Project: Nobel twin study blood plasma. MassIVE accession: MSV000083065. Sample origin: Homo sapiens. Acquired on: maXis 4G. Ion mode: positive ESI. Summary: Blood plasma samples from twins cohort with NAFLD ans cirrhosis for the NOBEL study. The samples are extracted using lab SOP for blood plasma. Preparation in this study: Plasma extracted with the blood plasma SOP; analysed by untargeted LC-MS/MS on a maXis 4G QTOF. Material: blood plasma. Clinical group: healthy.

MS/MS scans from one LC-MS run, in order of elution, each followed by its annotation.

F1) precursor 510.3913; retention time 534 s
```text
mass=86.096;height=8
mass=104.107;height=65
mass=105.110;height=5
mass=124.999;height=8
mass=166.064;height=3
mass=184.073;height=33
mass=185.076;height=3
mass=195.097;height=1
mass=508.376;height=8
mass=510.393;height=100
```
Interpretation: [M+H]+ of LPC O-18:0, C26H56NO6P; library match, given at the level the spectrum supports. The spectrum gives chain length, not branching or attachment site.
Annotated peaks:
86.096: C5H12N+
104.107: C5H14NO+
124.999: C2H6O4P+
184.073: C5H15NO4P+
510.393: C26H57NO6P+ precursor

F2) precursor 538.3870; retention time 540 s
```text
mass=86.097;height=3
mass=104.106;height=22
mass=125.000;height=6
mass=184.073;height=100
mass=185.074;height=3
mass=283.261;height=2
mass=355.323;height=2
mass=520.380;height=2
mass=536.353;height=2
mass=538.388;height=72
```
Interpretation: Fragments are those of a lysophosphatidylcholine. Mass fits LPC 19:0, C27H56NO7P, as [M+H]+.
Annotated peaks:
104.106: C5H14NO+
125.000: C2H6O4P+
184.073: C5H15NO4P+
538.388: C27H57NO7P+ precursor

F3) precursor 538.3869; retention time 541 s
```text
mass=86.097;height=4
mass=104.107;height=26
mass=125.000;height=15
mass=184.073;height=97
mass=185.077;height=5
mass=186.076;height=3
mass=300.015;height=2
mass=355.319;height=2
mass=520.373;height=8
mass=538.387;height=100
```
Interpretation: [M+H]+ of LPC 19:0, C27H56NO7P (rule-based lipid annotation).
Annotated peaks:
86.097: C5H12N+
104.107: C5H14NO+
125.000: C2H6O4P+
184.073: C5H15NO4P+
520.373: C27H55NO6P+
538.387: C27H57NO7P+ precursor

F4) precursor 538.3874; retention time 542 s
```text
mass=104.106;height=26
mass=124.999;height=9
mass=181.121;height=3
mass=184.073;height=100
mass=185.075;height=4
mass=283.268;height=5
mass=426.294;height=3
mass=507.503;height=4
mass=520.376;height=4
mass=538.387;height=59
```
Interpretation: LPC 19:0, C27H56NO7P, [M+H]+; lysophosphatidylcholine by its class-specific fragments.
Annotated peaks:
124.999: C2H6O4P+
184.073: C5H15NO4P+
520.376: C27H55NO6P+
538.387: C27H57NO7P+ precursor

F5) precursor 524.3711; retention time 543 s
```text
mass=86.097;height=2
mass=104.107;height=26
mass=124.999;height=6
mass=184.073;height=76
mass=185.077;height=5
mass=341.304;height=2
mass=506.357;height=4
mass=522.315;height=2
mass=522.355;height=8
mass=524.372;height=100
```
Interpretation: [M+H]+ of LPC 18:0, C26H54NO7P (rule-based lipid annotation).
Annotated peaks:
104.107: C5H14NO+
124.999: C2H6O4P+
184.073: C5H15NO4P+
524.372: C26H55NO7P+ precursor

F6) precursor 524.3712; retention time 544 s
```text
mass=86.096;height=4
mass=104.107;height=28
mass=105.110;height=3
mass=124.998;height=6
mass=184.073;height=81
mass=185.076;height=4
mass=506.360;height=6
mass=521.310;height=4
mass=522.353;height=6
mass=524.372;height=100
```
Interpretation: [M+H]+ of LPC 18:0, C26H54NO7P (rule-based lipid annotation).
Annotated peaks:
86.096: C5H12N+
104.107: C5H14NO+
184.073: C5H15NO4P+
506.360: C26H53NO6P+
524.372: C26H55NO7P+ precursor

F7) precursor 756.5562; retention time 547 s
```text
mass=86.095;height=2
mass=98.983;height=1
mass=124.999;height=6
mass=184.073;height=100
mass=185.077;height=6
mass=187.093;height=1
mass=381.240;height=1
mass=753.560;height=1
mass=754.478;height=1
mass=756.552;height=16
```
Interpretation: Fragments are those of a phosphatidylcholine. Mass fits PC 34:3, C42H78NO8P, as [M+H]+.
Annotated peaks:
124.999: C2H6O4P+
184.073: C5H15NO4P+
756.552: C42H79NO8P+ precursor

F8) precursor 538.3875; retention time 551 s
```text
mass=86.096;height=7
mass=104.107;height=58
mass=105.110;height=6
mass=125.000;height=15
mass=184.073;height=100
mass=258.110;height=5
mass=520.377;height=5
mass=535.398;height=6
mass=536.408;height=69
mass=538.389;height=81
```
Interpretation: Level 3: LPC 19:0 | C27H56NO7P | [M+H]+.
Annotated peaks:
86.096: C5H12N+
104.107: C5H14NO+
125.000: C2H6O4P+
184.073: C5H15NO4P+
538.389: C27H57NO7P+ precursor

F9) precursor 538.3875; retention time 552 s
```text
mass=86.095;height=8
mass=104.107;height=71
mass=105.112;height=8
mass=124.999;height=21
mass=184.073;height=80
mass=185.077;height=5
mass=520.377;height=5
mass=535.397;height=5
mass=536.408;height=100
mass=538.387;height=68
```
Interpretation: LPC 19:0, C27H56NO7P, [M+H]+; lysophosphatidylcholine by its class-specific fragments.
Annotated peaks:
86.095: C5H12N+
104.107: C5H14NO+
124.999: C2H6O4P+
184.073: C5H15NO4P+
538.387: C27H57NO7P+ precursor

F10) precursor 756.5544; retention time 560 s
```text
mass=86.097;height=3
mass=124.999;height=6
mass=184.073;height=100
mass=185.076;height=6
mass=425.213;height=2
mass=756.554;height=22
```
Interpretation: Level 3: PC 34:3 | C42H78NO8P | [M+H]+. Sum composition; the individual chains are not resolved.
Annotated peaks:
124.999: C2H6O4P+
184.073: C5H15NO4P+
756.554: C42H79NO8P+ precursor

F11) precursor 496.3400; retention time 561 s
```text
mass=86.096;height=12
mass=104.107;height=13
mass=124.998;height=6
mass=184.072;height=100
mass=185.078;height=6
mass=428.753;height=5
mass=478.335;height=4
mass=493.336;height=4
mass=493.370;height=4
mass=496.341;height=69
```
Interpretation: Lipid: LPC 16:0 (C24H50NO7P, [M+H]+).
Annotated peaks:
86.096: C5H12N+
104.107: C5H14NO+
184.072: C5H15NO4P+
496.341: C24H51NO7P+ precursor

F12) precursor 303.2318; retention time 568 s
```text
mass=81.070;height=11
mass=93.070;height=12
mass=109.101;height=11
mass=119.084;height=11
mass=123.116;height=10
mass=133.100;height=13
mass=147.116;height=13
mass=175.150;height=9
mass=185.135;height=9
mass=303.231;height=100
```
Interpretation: Ion formula C20H31O2+; adduct and structure open. Confidence 1.00.
Annotated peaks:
81.070: C6H9+
93.070: C7H9+
109.101: C8H13+
123.116: C9H15+
133.100: C10H13+
147.116: C11H15+
303.231: C20H31O2+ precursor

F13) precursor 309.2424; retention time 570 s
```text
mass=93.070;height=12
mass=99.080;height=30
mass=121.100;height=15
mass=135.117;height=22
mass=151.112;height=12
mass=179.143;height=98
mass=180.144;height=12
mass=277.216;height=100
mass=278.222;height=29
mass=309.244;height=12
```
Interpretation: Ion formula C19H33O3+; adduct and structure open. Confidence 1.00.
Annotated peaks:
93.070: C7H9+
99.080: C6H11O+
121.100: C9H13+
135.117: C10H15+
151.112: C10H15O+
179.143: C12H19O+
277.216: C18H29O2+
309.244: C19H33O3+ precursor

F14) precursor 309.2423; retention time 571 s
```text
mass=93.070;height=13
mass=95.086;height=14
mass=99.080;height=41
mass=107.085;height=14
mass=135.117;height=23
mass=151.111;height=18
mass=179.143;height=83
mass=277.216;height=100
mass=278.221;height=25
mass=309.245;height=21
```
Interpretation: Ion formula C19H33O3+; adduct and structure open. Confidence 1.00.
Annotated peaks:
93.070: C7H9+
95.086: C7H11+
99.080: C6H11O+
107.085: C8H11+
135.117: C10H15+
151.111: C10H15O+
179.143: C12H19O+
277.216: C18H29O2+
309.245: C19H33O3+ precursor

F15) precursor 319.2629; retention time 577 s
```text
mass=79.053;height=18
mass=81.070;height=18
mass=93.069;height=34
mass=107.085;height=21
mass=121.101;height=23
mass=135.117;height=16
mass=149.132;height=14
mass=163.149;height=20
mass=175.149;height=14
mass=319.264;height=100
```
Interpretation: Ion formula C21H35O2+; adduct and structure open. Confidence 1.00.
Annotated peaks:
81.070: C6H9+
93.069: C7H9+
107.085: C8H11+
121.101: C9H13+
135.117: C10H15+
149.132: C11H17+
163.149: C12H19+
319.264: C21H35O2+ precursor

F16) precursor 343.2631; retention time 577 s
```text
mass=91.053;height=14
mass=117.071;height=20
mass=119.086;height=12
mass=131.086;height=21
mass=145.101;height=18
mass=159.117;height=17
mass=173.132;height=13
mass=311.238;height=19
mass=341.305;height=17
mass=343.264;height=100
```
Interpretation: Ion formula C23H35O2+; adduct and structure open. Confidence 0.99.
Annotated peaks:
91.053: C7H7+
119.086: C9H11+
131.086: C10H11+
145.101: C11H13+
159.117: C12H15+
173.132: C13H17+
343.264: C23H35O2+ precursor

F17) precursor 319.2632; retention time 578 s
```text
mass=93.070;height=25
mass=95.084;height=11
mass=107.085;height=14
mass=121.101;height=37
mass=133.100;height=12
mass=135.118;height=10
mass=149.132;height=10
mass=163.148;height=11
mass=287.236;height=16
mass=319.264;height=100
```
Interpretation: Ion formula C21H35O2+; adduct and structure open. Confidence 1.00.
Annotated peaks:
93.070: C7H9+
107.085: C8H11+
121.101: C9H13+
133.100: C10H13+
149.132: C11H17+
163.148: C12H19+
287.236: C20H31O+
319.264: C21H35O2+ precursor

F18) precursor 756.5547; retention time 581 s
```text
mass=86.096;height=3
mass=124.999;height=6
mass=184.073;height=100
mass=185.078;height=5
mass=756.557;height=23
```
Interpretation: C42H79NO8P+; most likely C42H78NO8P as [M+H]+. No structure assigned. Confidence 0.98.
Annotated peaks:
124.999: C2H6O4P+
184.073: C5H15NO4P+
756.557: C42H79NO8P+ precursor

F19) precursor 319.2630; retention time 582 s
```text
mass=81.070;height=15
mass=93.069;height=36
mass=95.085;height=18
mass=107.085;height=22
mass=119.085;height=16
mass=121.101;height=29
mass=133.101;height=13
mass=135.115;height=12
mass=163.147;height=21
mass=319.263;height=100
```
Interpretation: Ion formula C21H35O2+; adduct and structure open. Confidence 1.00.
Annotated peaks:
81.070: C6H9+
93.069: C7H9+
95.085: C7H11+
107.085: C8H11+
119.085: C9H11+
121.101: C9H13+
133.101: C10H13+
163.147: C12H19+
319.263: C21H35O2+ precursor

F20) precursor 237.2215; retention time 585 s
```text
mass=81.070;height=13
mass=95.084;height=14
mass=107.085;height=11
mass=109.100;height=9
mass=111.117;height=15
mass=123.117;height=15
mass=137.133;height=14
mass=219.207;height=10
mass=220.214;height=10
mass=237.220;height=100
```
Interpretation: Ion formula C16H29O+; adduct and structure open. Confidence 1.00.
Annotated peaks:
81.070: C6H9+
95.084: C7H11+
107.085: C8H11+
111.117: C8H15+
123.117: C9H15+
137.133: C10H17+
237.220: C16H29O+ precursor
Possible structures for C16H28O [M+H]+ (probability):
Ambroxide, CC1(C)CCCC2(C)C1CCC1(C)OCCC12, p=25%
none of these, p=75%

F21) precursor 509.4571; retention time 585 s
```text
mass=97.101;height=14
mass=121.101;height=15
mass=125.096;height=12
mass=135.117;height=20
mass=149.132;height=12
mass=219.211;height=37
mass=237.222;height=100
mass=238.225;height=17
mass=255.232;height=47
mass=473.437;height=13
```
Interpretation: Ion formula C32H61O4+; adduct and structure open. Confidence 1.00.
Annotated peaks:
97.101: C7H13+
121.101: C9H13+
125.096: C8H13O+
135.117: C10H15+
149.132: C11H17+
219.211: C16H27+
237.222: C16H29O+
255.232: C16H31O2+

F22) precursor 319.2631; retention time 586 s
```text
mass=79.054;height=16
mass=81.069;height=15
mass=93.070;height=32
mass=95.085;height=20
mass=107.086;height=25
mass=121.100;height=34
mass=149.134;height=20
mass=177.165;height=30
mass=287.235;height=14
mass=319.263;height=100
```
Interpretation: Ion formula C21H35O2+; adduct and structure open. Confidence 1.00.
Annotated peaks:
79.054: C6H7+
81.069: C6H9+
93.070: C7H9+
95.085: C7H11+
107.086: C8H11+
121.100: C9H13+
287.235: C20H31O+
319.263: C21H35O2+ precursor

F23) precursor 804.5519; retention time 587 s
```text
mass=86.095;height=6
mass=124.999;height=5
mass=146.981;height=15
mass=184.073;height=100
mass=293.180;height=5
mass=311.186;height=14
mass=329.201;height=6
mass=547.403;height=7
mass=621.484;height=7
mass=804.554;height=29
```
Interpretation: Lipid PC 38:7 (C46H78NO8P, [M+H]+); chains and positions are not fixed. Confidence 0.92.
Annotated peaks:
124.999: C2H6O4P+
184.073: C5H15NO4P+
311.186: C20H25NO2+•
804.554: C46H79NO8P+ precursor

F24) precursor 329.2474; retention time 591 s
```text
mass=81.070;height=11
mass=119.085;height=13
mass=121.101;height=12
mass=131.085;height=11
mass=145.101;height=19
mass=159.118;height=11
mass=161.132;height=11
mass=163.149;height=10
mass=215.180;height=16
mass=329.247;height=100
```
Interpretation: Ion formula C22H33O2+; adduct and structure open. Confidence 1.00.
Annotated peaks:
81.070: C6H9+
119.085: C9H11+
121.101: C9H13+
131.085: C10H11+
145.101: C11H13+
161.132: C12H17+
215.180: C16H23+
329.247: C22H33O2+ precursor

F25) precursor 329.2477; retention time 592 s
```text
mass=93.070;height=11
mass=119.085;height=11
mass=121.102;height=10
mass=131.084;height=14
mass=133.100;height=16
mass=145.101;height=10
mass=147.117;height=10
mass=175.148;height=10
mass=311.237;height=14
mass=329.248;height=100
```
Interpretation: Ion formula C22H33O2+; adduct and structure open. Confidence 1.00.
Annotated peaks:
93.070: C7H9+
119.085: C9H11+
121.102: C9H13+
131.084: C10H11+
133.100: C10H13+
145.101: C11H13+
147.117: C11H15+
175.148: C13H19+
311.237: C22H31O+
329.248: C22H33O2+ precursor

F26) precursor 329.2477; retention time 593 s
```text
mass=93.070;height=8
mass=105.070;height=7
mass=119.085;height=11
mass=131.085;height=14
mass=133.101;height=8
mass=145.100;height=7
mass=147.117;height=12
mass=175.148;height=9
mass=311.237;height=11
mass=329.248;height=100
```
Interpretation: Ion formula C22H33O2+; adduct and structure open. Confidence 1.00.
Annotated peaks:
93.070: C7H9+
105.070: C8H9+
119.085: C9H11+
131.085: C10H11+
133.101: C10H13+
145.100: C11H13+
147.117: C11H15+
175.148: C13H19+
311.237: C22H31O+
329.248: C22H33O2+ precursor

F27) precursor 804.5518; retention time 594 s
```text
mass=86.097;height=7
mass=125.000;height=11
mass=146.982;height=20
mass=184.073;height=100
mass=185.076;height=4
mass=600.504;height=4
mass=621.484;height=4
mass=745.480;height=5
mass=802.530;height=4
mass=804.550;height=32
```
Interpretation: Lipid PC 38:7 (C46H78NO8P, [M+H]+); chains and positions are not fixed. Confidence 0.92.
Annotated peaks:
86.097: C5H12N+
125.000: C2H6O4P+
184.073: C5H15NO4P+
621.484: C34H70O7P+
745.480: C43H70O8P+
804.550: C46H79NO8P+ precursor

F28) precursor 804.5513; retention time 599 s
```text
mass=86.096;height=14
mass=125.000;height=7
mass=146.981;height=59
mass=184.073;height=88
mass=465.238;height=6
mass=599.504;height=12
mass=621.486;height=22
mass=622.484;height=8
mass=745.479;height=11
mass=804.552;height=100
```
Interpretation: Lipid PC 38:7 (C46H78NO8P, [M+H]+); chains and positions are not fixed. Confidence 0.91.
Annotated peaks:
86.096: C5H12N+
125.000: C2H6O4P+
184.073: C5H15NO4P+
465.238: C25H38O6P+
599.504: C39H67O4+
621.486: C41H65O4+
745.479: C43H70O8P+
804.552: C46H79NO8P+ precursor

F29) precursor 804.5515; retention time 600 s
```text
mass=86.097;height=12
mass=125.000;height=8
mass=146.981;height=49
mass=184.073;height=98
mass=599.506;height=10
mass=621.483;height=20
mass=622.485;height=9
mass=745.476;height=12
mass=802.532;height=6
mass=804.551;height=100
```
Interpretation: Ion formula C44H80NNaO8P+; adduct and structure open. Likely class: Glycerophospholipids. Confidence 0.98.
Annotated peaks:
86.097: C5H12N+
146.981: C2H5NaO4P+
599.506: C42H65NO+•
745.476: C41H71NaO8P+
804.551: C44H80NNaO8P+ precursor

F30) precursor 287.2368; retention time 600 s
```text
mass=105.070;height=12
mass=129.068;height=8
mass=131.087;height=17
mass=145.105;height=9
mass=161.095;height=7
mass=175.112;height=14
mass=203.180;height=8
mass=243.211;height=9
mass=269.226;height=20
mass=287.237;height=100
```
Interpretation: Ion formula C20H31O+; adduct and structure open. Confidence 1.00.
Annotated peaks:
105.070: C8H9+
161.095: C11H13O+
175.112: C12H15O+
203.180: C15H23+
243.211: C18H27+
269.226: C20H29+
287.237: C20H31O+ precursor

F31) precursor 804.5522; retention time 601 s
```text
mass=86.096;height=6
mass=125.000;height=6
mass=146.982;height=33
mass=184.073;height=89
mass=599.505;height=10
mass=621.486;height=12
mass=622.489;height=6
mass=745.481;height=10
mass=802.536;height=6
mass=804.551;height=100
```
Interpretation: Lipid PC 38:7 (C46H78NO8P, [M+H]+); chains and positions are not fixed. Confidence 0.93.
Annotated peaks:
86.096: C5H12N+
125.000: C2H6O4P+
184.073: C5H15NO4P+
599.505: C42H65NO+•
621.486: C41H65O4+
745.481: C43H70O8P+
804.551: C46H79NO8P+ precursor

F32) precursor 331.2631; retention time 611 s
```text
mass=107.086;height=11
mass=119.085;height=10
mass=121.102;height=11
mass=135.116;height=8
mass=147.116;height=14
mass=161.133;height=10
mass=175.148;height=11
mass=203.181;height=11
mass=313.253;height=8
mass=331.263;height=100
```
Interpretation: Ion formula C22H35O2+; adduct and structure open. Confidence 0.99.
Annotated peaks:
107.086: C8H11+
119.085: C9H11+
121.102: C9H13+
135.116: C10H15+
147.116: C11H15+
161.133: C12H17+
175.148: C13H19+
331.263: C22H35O2+ precursor

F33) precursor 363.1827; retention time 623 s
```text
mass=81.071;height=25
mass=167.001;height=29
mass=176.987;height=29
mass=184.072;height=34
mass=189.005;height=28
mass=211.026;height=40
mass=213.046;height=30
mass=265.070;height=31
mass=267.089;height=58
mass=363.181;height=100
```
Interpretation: No confident match or formula.

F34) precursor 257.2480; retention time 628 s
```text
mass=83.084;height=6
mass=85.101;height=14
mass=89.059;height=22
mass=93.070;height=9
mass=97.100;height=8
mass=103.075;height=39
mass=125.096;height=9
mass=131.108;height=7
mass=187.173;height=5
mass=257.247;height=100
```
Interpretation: Ion formula C16H33O2+; adduct and structure open. Confidence 0.98.
Annotated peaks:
83.084: C6H11+
85.101: C6H13+
93.070: C7H9+
97.100: C7H13+
103.075: C5H11O2+
125.096: C8H13O+
257.247: C16H33O2+ precursor
Possible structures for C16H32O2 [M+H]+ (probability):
Methyl pentadecanoate, CCCCCCCCCCCCCCC(=O)OC, p=25%
Ethyl myristate, CCCCCCCCCCCCCC(=O)OCC, p=6%
none of these, p=69%

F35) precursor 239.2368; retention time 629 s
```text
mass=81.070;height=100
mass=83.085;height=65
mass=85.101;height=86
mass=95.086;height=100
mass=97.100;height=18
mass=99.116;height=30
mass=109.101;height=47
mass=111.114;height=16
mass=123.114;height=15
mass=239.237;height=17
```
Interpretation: Ion formula C16H31O+; adduct and structure open. Confidence 1.00.
Annotated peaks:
81.070: C6H9+
83.085: C6H11+
85.101: C6H13+
95.086: C7H11+
97.100: C7H13+
99.116: C7H15+
109.101: C8H13+
239.237: C16H31O+ precursor

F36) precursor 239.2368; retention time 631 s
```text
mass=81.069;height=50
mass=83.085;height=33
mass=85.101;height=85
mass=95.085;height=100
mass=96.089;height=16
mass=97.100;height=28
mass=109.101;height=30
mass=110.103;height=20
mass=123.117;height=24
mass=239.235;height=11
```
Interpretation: Ion formula C16H31O+; adduct and structure open. Confidence 1.00.
Annotated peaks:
81.069: C6H9+
83.085: C6H11+
85.101: C6H13+
95.085: C7H11+
109.101: C8H13+
123.117: C9H15+
239.235: C16H31O+ precursor

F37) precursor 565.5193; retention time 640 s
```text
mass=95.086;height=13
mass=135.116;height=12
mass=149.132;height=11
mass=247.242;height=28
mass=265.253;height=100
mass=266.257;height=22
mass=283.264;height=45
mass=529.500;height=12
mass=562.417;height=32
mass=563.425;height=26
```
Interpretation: Ion formula C36H69O4+; adduct and structure open. Likely class: Fatty Acyls. Confidence 1.00.
Annotated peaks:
95.086: C7H11+
135.116: C10H15+
149.132: C11H17+
247.242: C18H31+
265.253: C18H33O+

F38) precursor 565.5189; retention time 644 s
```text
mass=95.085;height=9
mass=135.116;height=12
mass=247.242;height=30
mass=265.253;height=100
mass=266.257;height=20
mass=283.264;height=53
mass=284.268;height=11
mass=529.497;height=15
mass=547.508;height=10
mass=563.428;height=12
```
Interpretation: Ion formula C36H69O4+; adduct and structure open. Likely class: Fatty Acyls. Confidence 1.00.
Annotated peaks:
95.085: C7H11+
135.116: C10H15+
265.253: C18H33O+
529.497: C36H65O2+
547.508: C36H67O3+
